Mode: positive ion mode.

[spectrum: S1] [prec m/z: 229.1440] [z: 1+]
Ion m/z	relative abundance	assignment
95.0493	999	C6H7O+
99.0441	639	C5H7O2+
101.0600	232	C5H9O2+
109.0650	254	C7H9O+
111.0443	251	C6H7O2+
119.0858	296	C9H11+
123.0809	210	C8H11O+
147.0808	358	C10H11O+ (loss of C2H10O3)
151.0754	285	C9H11O2+ (loss of C3H10O2)
167.0706	199	C9H11O3+ (loss of C3H10O)
172.0065	333
183.1171	196
193.0863	315
211.0967	251
-> Ion C12H21O4+, likely [M+H]+ of C12H20O4; structure open. (p = 0.91). Eluted at 122 s.

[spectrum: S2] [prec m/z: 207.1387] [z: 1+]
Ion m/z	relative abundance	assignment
105.0701	140	C8H9+
107.0857	103	C8H11+
109.0650	98	C7H9O+ (loss of C6H10O)
119.0858	174	C9H11+ (loss of C4H8O2)
123.0807	86	C8H11O+ (loss of C5H8O)
133.1013	108	C10H13+ (loss of C3H6O2)
147.0808	151	C10H11O+ (loss of C3H8O)
147.1173	125	C11H15+ (loss of C2H4O2)
149.0964	577	C10H13O+ (loss of C3H6O)
161.0964	204	C11H13O+ (loss of C2H6O)
165.1278	97	C11H17O+ (loss of C2H2O)
179.1063	78	C11H15O2+ (loss of C2H4)
189.1277	182	C13H17O+ (loss of H2O)
207.1382	999	C13H19O2+ precursor
-> Composition C13H19O2+; not identified further. (p = 1.00). Eluted at 121 s.

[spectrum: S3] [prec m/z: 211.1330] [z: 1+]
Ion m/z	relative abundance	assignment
93.0701	66	C7H9+
95.0493	239	C6H7O+
95.0857	35
99.0442	999	C5H7O2+
107.0857	30
109.0650	216	C7H9O+
109.1014	31
111.0806	33
133.1014	75	C10H13+ (loss of C2H6O3)
135.0806	132	C9H11O+ (loss of C3H8O2)
151.1120	103	C10H15O+ (loss of C2H4O2)
153.0913	80	C9H13O2+ (loss of C3H6O)
169.1226	256	C10H17O2+ (loss of C2H2O)
193.1339	62
-> Composition C12H19O3+; not identified further. (p = 1.00). Eluted at 121 s.

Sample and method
Species named by the depositors: Homo sapiens
Instrument: Q Exactive
Setting: house
Extract: ethanol
Material: surface swab
Title: Homechem LCMS data
MassIVE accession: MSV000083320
